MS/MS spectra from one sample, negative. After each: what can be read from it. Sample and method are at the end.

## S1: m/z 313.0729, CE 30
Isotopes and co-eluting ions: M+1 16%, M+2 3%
56.984 : 36
56.987 : 31
118.085 : 34
121.030 : 1000 <C7H5O2- (loss of C10H8O4)>
161.983 : 35
181.065 : 52 <C13H9O- (loss of C4H4O5)>
225.057 : 49
305.329 : 43
313.072 : 356 <C17H13O6- (precursor)>
Call: Likely formula C17H14O6 ([M-H]-, ion C17H13O6-). (p = 0.97). Elutes at 12.2 min.

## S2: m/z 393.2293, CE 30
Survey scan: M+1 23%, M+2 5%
121.029 : 195 <C7H5O2->
261.186 : 21 <C17H25O2- (loss of C5H8O4)>
325.183 : 19
349.240 : 30
355.691 : 17
393.229 : 1000 <C22H33O6- (precursor)>
Call: Likely formula C22H34O6 ([M-H]-, ion C22H33O6-). Likely class: Benzene and substituted derivatives. (p = 0.98). Elutes at 14.1 min.

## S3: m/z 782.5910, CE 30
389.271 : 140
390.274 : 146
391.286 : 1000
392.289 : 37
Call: Unknown. Elutes at 13.1 min.

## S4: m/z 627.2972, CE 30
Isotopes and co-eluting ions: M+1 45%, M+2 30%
53.037 : 32
82.975 : 34
120.082 : 249 <C8H10N->
124.077 : 307 <C7H10NO->
134.098 : 106 <C9H12N->
152.194 : 39
164.072 : 53 <C9H10NO2->
186.942 : 38
230.292 : 35
243.152 : 41 <C14H24ClO->
243.901 : 38
245.167 : 49
253.173 : 80 <C16H26Cl->
255.152 : 44 <C15H24ClO->
257.167 : 414 <C15H26ClO->
280.022 : 41
289.157 : 157 <C15H26ClO3->
334.882 : 43
335.676 : 38
422.247 : 113
453.263 : 36
466.238 : 132
575.490 : 40
591.228 : 28
591.320 : 1000 <C33H43N4O6- (loss of HCl)>
592.326 : 186 <C33H44N4O6-•>
Call: Likely formula C33H44N4O6 ([M+Cl]-, ion C33H44ClN4O6-). (p = 0.93). Elutes at 12.4 min.
Candidates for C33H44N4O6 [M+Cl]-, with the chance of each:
CCC1=C(C)C(Cc2[nH]c(Cc3[nH]c(C=C4NC(=O)C(C)C4CC)c(C)c3CCC(=O)O)c(CCC(=O)O)c2C)NC1=O (0.24)
CCC1=C(C)C(Cc2[nH]c(Cc3[nH]c(CC4NC(=O)C(CC)=C4C)c(C)c3CCC(=O)O)c(CCC(=O)O)c2C)NC1=O (0.04)
not listed (0.72)

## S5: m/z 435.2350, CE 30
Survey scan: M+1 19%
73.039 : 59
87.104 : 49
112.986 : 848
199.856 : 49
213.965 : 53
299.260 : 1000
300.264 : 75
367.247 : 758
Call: Unassigned. Elutes at 13.9 min.

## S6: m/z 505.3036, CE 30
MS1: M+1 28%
59.014 : 44 <C2H3O2->
67.913 : 89
67.917 : 72
69.035 : 48 <C4H5O->
70.898 : 23
71.014 : 134 <C3H3O2->
75.009 : 89 <C2H3O3->
83.014 : 39 <C4H3O2->
85.030 : 92 <C4H5O2->
87.009 : 47 <C3H3O3->
89.024 : 28
95.014 : 30
99.009 : 99 <C4H3O3->
103.004 : 28
111.008 : 29
113.025 : 272 <C5H5O3->
131.035 : 46 <C5H7O4->
149.046 : 25
157.014 : 37 <C6H5O5->
249.062 : 199 <C9H13O8->
255.233 : 923 <C16H31O2->
256.237 : 48
267.072 : 39 <C9H15O9->
431.739 : 23
477.296 : 22
505.302 : 1000 <C25H45O10- (precursor)>
Call: Composition C25H45O10-; not identified further. (p = 0.99). Elutes at 13.7 min.

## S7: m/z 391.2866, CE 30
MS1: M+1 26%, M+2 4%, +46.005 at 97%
327.270 : 15 <C23H35O- (loss of CH2O2 + H2O)>
329.286 : 8 <C23H37O- (loss of CH2O3)>
343.265 : 8 <C23H35O2- (loss of CH4O2)>
345.281 : 53 <C23H37O2- (loss of CH2O2)>
347.296 : 11 <C23H39O2- (loss of CO2)>
355.265 : 12 <C24H35O2- (loss of 2 H2O)>
365.307 : 15
391.286 : 1000 <C24H39O4- (precursor)>
Call: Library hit: Deoxycholic acid; C24H40O4; [M-H]-; CC12CCC(O)CC1CCC1C2CC(O)C2(C)C(C(C)CCC(=O)O)CCC12. Alternative with the same formula: ChenoDeoxyCholic acid (CC(CCC(=O)O)C1CCC2C3C(O)CC4CC(O)CCC4(C)C3CCC12C). Co-elutes with S3, which gives this ion as a fragment: possibly formed in the source. Elutes at 13.1 min.

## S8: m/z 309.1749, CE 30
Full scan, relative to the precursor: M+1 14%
54.992 : 8
79.958 : 12
96.960 : 267 <HO4S->
122.976 : 16 <C2H3O4S- (loss of C12H26O)>
245.952 : 9
254.126 : 9
259.939 : 9
287.341 : 8
309.175 : 1000 <C14H29O5S- (precursor)>
Call: Composition C14H29O5S-; not identified further. (p = 1.00). Elutes at 14.0 min.

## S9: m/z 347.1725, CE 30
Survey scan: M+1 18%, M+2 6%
217.073 : 114 <C10H9N4O2- (loss of C7H14O2)>
285.136 : 60 <C15H17N4O2- (loss of C2H6O2)>
301.131 : 25
301.167 : 1000 <C16H21N4O2- (loss of CH2O2)>
301.203 : 23
302.168 : 78
347.173 : 33 <C17H23N4O4- (precursor)>
Call: Precursor ion composition C17H23N4O4-; no structure assigned. Elutes at 13.8 min.

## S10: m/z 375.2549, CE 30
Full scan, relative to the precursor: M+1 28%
50.968 : 21
54.892 : 20
122.070 : 24
136.053 : 104 <C8H8O2-•>
149.061 : 521 <C9H9O2->
159.085 : 52
225.187 : 70
279.724 : 22
357.243 : 26 <C23H33O3- (loss of H2O)>
370.202 : 24
375.255 : 1000 <C23H35O4- (precursor)>
Call: Likely formula C23H36O4 ([M-H]-, ion C23H35O4-). (p = 0.99). Elutes at 13.7 min.
Candidates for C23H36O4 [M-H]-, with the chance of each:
9'-Carboxy-gamma-chromanol, Cc1c(O)cc2c(c1C)OC(C)(CCCC(C)CCCC(C)C(=O)O)CC2 (0.35)
not listed (0.65)

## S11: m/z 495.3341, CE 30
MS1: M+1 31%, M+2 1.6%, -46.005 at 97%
78.960 : 38
89.926 : 38
96.960 : 144
126.165 : 46
161.097 : 57 <C11H13O->
172.071 : 38
378.019 : 38
411.251 : 54
449.326 : 1000 <C27H45O5- (loss of CH2O2)>
450.332 : 83
492.412 : 53
495.337 : 248 <C28H47O7- (precursor)>
Call: Composition C28H47O7-; not identified further. Likely class: Steroids and steroid derivatives. (p = 0.97). Elutes at 13.2 min.

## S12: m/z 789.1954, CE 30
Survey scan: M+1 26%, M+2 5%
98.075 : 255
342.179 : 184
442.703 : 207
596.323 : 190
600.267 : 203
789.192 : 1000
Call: Unknown. Elutes at 13.6 min.

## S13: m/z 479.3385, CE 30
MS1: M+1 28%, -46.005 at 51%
53.957 : 47
61.989 : 45
96.960 : 417
125.112 : 56
163.113 : 65 <C11H15O->
172.189 : 42
416.286 : 54
419.747 : 45
433.333 : 1000 <C27H45O4- (loss of CH2O2)>
434.338 : 82
435.349 : 117 <C27H47O4- (loss of CO2)>
Call: Composition C28H47O6-; not identified further. (p = 0.90). Elutes at 13.2 min.

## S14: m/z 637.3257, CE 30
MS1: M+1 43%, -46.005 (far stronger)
59.933 : 132
61.989 : 163
74.083 : 108
78.959 : 152
121.030 : 1000 <C7H5O2->
152.996 : 230
164.950 : 125
171.007 : 138
226.881 : 115
253.073 : 460 <C13H9N4O2->
266.877 : 119
424.991 : 149
Call: Composition C34H45N4O8-; not identified further. Another ion of the same compound would help confirm this. (p = 0.94). Elutes at 12.4 min.

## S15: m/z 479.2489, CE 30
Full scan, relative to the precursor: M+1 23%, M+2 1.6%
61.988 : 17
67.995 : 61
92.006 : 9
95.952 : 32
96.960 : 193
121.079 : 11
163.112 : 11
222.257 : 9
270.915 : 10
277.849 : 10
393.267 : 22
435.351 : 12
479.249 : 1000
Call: Not annotated. Elutes at 12.6 min.

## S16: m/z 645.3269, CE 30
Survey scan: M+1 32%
78.959 : 662 <O3P->
96.970 : 108 <H2O4P->
152.996 : 300 <C3H6O5P->
160.885 : 26
170.218 : 27
171.007 : 625 <C3H8O6P->
202.761 : 25
230.937 : 29
312.723 : 33
390.144 : 29
553.279 : 52 <C25H46O11P- (loss of C3H8O3)>
600.500 : 29
645.327 : 1000 <C28H54O14P- (precursor)>
Call: Formula only (level 4): C28H55O14P, [M-H]-. Elutes at 13.7 min.

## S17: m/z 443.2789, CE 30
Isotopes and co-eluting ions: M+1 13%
149.061 : 93 <C9H9O2->
223.139 : 43
237.029 : 29
375.291 : 770 <C24H39O3- (loss of CHNaO2)>
376.294 : 58
443.276 : 1000 <C25H40NaO5- (precursor)>
Call: Composition C25H40NaO5-; not identified further. Another ion of the same compound would help confirm this. (p = 0.97). Elutes at 14.0 min.

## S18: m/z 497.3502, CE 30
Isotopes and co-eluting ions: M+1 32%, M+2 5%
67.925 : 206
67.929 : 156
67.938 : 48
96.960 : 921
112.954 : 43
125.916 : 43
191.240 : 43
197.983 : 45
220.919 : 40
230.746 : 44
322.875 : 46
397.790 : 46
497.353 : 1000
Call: No confident match or formula. Elutes at 12.3 min.

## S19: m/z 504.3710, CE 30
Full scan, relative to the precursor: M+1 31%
56.041 : 23
56.044 : 39
61.989 : 24
130.087 : 504 <C6H12NO2->
191.942 : 21
223.783 : 27
404.418 : 22
504.371 : 1000 <C30H50NO5- (precursor)>
Call: Likely formula C30H51NO5 ([M-H]-, ion C30H50NO5-). Likely class: Steroids and steroid derivatives. (p = 0.99). Elutes at 13.2 min.
Candidates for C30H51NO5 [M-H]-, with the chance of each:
CC(CCC(=O)NCCCCCC(=O)O)C1CCC2C3C(O)CC4CC(O)CCC4(C)C3CCC12C (0.13)
Ile-CDCA, CCC(C)C(NC(=O)CCC(C)C1CCC2C3C(O)CC4CC(O)CCC4(C)C3CCC12C)C(=O)O (0.07)
leucinodeoxycholic acid, CC(C)CC(NC(=O)CCC(C)C1CCC2C3CCC4CC(O)CCC4(C)C3CC(O)C12C)C(=O)O (0.05)
Leucine conjugated chenodeoxycholic acid, CC(C)CC(NC(=O)CCC(C)C1CCC2C3C(O)CC4CC(O)CCC4(C)C3CCC12C)C(=O)O (0.04)
CC(C)CC(NC(=O)CCC(C)C1CCC2C3CC(O)C4CC(O)CCC4(C)C3CCC12C)C(=O)O (in silico) (0.03)
not listed (0.68)

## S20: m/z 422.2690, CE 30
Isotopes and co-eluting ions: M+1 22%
58.048 : 16
78.959 : 498 <O3P->
140.012 : 242 <C2H7NO4P->
152.996 : 25 <C3H6O5P->
196.039 : 309 <C5H11NO5P->
225.223 : 267 <C15H29O- (loss of C5H12NO5P)>
270.053 : 15
279.978 : 16
335.223 : 18
337.237 : 56
361.215 : 42 <C18H34O5P- (loss of C2H7NO)>
422.269 : 1000 <C20H41NO6P- (precursor)>
Call: Composition C20H41NO6P-; not identified further. (p = 1.00). Elutes at 13.1 min.

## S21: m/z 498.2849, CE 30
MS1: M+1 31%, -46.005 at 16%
96.960 : 121
130.916 : 31
210.818 : 37
291.962 : 38
388.349 : 41
411.253 : 634
411.363 : 43
413.268 : 965 <C19H42O7P- (loss of C3H3NO2)>
414.271 : 86
431.278 : 1000 <C19H44O8P- (loss of C3HNO)>
432.281 : 137
457.259 : 328
475.268 : 511
476.273 : 84
498.292 : 497
Call: Composition C22H45NO9P-; not identified further. Another ion of the same compound would help confirm this. (p = 0.91). Elutes at 13.1 min.

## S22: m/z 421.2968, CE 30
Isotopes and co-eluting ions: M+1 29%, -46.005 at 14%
375.291 : 1000 <C24H39O3- (loss of CH2O2)>
376.295 : 80
421.297 : 20 <C25H41O5- (precursor)>
Call: Composition C25H41O5-; not identified further. (p = 1.00). Elutes at 13.9 min.

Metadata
MS platform: Thermo Scientific Q Exactive Plus
